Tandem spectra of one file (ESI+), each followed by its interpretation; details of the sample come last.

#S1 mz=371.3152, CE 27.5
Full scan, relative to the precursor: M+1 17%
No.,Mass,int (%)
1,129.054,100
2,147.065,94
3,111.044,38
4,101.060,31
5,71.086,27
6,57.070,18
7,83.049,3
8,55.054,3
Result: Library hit: Di(2-ethylhexyl) adipate; C22H42O4; [M+H]+; CCCCC(CC)COC(=O)CCCCC(=O)OCC(CC)CCCC. Class: Lipids and lipid-like molecules > Fatty Acyls. Retention 16.5 min.

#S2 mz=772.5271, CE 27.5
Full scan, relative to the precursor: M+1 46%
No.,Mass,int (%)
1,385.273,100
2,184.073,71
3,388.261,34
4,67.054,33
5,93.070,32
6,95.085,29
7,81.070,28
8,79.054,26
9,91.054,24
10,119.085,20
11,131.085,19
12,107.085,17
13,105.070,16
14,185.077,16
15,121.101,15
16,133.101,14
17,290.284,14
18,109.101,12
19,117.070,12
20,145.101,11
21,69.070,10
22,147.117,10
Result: Ion formula C45H75NO7P+; adduct and structure open. Class: Glycerophospholipids. Estimated probability 0.99. Retention 16.5 min.

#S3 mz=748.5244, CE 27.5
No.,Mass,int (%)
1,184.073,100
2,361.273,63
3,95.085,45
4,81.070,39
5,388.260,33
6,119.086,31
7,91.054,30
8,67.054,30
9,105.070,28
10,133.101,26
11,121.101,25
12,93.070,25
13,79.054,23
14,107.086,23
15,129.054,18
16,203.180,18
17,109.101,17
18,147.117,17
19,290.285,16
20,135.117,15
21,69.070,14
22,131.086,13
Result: Ion formula C43H75NO7P+; adduct and structure open. Class: Glycerophospholipids. Estimated probability 0.99. Retention 16.8 min.

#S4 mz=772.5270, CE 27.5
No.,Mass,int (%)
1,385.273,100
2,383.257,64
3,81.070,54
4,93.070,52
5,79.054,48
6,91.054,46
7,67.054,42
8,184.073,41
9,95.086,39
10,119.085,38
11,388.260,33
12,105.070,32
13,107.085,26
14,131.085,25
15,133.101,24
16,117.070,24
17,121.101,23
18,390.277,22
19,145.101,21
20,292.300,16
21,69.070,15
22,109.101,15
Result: Ion formula C45H75NO7P+; adduct and structure open. Class: Glycerophospholipids. Estimated probability 0.99. Retention 16.7 min.

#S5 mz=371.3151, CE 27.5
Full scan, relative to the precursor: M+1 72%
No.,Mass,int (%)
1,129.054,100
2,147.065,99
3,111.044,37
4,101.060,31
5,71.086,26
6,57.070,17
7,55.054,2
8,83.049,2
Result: Neutral formula C22H42O4 ([M+H]+); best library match Di(2-ethylhexyl) adipate, SMILES CCCCC(CC)COC(=O)CCCCC(=O)OCC(CC)CCCC. (Lipids and lipid-like molecules / Fatty Acyls). Retention 16.7 min.

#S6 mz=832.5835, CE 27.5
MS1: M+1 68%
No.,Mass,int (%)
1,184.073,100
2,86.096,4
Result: C48H83NO8P+; most likely C48H82NO8P as [M+H]+. No structure assigned. Class: Glycerophospholipids. Estimated probability 0.99. Retention 16.8 min.

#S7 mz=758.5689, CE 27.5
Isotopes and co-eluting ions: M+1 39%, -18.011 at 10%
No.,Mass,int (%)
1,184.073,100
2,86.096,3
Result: [M+H]+ of PC 34:2, C42H80NO8P. Estimated probability 0.99. Retention 16.5 min.

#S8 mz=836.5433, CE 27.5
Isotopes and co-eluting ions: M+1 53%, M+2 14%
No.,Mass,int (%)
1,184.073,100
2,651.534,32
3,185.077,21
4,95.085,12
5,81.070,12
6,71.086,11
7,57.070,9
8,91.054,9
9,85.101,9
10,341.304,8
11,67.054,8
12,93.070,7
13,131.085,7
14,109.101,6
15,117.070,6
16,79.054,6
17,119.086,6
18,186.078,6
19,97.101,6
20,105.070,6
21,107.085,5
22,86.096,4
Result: Level 3: PS 40:6 | C46H78NO10P | [M+H]+. Retention 16.7 min.

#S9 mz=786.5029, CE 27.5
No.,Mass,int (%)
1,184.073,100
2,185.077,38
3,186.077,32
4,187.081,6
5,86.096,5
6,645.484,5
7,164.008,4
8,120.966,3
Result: Ion formula C43H74NNaO8P+; adduct and structure open. Class: Glycerophospholipids. This ion alone may not settle the call. Estimated probability 0.98. Retention 16.7 min.

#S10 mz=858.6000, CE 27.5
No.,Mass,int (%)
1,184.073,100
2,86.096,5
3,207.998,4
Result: C50H85NO8P+; most likely C50H84NO8P as [M+H]+. No structure assigned. Class: Glycerophospholipids. Estimated probability 0.98. Retention 16.8 min.

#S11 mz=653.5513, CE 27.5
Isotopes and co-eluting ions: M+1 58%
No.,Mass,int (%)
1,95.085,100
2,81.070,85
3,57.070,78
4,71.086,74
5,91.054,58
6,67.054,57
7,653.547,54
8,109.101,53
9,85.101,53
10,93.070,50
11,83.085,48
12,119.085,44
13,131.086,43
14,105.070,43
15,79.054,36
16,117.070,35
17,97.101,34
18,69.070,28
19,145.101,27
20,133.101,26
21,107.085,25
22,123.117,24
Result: Ion formula C43H73O4+; adduct and structure open. Class: Glycerolipids. Estimated probability 0.91. Retention 16.7 min.

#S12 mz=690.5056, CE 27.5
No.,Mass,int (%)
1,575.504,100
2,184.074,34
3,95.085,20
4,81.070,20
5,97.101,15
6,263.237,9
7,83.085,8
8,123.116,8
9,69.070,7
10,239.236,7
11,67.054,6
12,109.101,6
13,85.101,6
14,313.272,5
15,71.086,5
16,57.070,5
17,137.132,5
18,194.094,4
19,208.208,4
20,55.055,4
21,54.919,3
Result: Fragment formulas: 263.237 C18H31O+, 97.101 C7H13+, 95.085 C7H11+, 81.070 C6H9+. Ion formula C37H73NO8P+; adduct and structure open. Class: Glycerophospholipids. Estimated probability 1.00. Retention 16.8 min.

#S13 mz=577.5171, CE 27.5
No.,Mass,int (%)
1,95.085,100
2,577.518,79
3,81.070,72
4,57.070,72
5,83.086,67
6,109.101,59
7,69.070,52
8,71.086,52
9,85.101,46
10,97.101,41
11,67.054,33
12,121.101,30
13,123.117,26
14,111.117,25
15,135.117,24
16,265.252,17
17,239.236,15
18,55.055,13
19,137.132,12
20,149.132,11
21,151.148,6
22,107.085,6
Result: Tentative composition C37H69O4+. Retention 16.6 min.

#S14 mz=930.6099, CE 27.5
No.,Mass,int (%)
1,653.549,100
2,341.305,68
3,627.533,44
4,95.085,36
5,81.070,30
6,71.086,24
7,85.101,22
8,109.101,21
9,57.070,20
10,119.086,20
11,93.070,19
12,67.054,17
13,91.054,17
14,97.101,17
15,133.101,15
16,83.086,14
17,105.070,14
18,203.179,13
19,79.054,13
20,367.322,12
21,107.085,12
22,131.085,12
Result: [M+NH4]+ of PI 40:5, C49H85O13P (rule-based lipid annotation). Retention 16.7 min.

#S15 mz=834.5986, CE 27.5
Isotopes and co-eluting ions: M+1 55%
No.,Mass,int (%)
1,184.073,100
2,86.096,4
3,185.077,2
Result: [M+H]+ of PC 40:6, C48H84NO8P. Estimated probability 0.98. Retention 16.6 min.

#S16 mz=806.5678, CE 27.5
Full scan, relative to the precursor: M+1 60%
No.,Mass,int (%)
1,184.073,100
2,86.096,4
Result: [M+H]+ of PC 38:6, C46H80NO8P. Estimated probability 0.96. Retention 16.7 min.

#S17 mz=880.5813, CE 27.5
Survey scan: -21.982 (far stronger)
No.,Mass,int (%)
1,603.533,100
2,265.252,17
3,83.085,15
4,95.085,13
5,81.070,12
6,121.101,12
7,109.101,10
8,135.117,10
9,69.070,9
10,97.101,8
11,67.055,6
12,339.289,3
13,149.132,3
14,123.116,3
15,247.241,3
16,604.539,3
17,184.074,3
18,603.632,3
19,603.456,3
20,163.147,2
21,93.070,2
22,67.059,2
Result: [M+Na]+ of PC 42:8, C50H84NO8P. This ion alone may not settle the call. Estimated probability 0.90. Retention 16.6 min.

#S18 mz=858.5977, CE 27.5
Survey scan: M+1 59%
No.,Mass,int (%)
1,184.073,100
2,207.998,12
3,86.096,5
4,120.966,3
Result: PC 42:8, C50H84NO8P, [M+H]+; phosphatidylcholine by its class-specific fragments. Retention 16.6 min.

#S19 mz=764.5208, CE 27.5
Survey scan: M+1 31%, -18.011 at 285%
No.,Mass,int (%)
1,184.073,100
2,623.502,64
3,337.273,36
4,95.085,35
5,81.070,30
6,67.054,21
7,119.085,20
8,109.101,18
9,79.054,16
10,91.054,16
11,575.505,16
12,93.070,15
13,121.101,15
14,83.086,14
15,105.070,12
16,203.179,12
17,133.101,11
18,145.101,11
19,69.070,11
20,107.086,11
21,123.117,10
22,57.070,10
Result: Ion formula C43H75NO8P+; adduct and structure open. Class: Glycerophospholipids. Estimated probability 1.00. Retention 16.5 min.

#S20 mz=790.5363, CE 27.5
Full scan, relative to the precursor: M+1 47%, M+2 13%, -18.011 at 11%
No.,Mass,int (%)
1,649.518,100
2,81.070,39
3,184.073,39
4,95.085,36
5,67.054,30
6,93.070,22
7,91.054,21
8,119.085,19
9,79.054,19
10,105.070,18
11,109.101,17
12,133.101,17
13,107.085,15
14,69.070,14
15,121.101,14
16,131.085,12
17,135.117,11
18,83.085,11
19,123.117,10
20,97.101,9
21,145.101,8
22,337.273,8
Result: Fragments: 95.085 C7H11+, 93.070 C7H9+, 81.070 C6H9+, 67.054 C5H7+. Ion formula C45H77NO8P+; adduct and structure open. Class: Glycerophospholipids. Estimated probability 1.00. Retention 16.7 min.

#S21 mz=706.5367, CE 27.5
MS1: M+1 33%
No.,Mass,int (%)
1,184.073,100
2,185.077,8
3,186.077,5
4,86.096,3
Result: PC 30:0, C38H76NO8P, [M+H]+; phosphatidylcholine by its class-specific fragments. Retention 16.6 min.

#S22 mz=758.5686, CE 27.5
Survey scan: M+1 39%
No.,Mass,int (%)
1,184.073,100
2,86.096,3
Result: [M+H]+ of PC 34:2, C42H80NO8P. Estimated probability 0.99. Retention 16.7 min.

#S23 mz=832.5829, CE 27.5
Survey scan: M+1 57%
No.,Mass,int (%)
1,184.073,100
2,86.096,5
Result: C48H83NO8P+; most likely C48H82NO8P as [M+H]+. No structure assigned. Class: Glycerophospholipids. Estimated probability 0.99. Retention 16.6 min.

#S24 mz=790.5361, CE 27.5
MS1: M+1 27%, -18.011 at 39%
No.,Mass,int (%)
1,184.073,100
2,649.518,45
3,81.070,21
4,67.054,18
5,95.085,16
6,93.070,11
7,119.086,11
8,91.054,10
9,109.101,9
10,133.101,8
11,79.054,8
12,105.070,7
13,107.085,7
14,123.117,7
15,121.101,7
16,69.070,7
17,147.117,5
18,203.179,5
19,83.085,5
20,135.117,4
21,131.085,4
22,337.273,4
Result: Assigned ions: 119.086 C9H11+, 95.085 C7H11+, 93.070 C7H9+, 91.054 C7H7+, 81.070 C6H9+, 67.054 C5H7+. Ion formula C45H77NO8P+; adduct and structure open. Class: Glycerophospholipids. Estimated probability 1.00. Retention 16.5 min.

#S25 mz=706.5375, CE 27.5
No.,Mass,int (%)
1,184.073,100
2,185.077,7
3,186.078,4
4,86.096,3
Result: C38H77NO8P+; most likely C38H76NO8P as [M+H]+. No structure assigned. Class: Glycerophospholipids. Estimated probability 0.97. Retention 16.7 min.

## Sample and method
MS platform: Thermo Q Exactive Orbitrap
Method: positive mode
Run type: pooled QC
Sample metadata: genotype: WT; chromatography: Reversed phase; Imtakt Cadenza CD-C18 (150 x 2.1mm, 3um); sample source: Heart; material: Heart
Project: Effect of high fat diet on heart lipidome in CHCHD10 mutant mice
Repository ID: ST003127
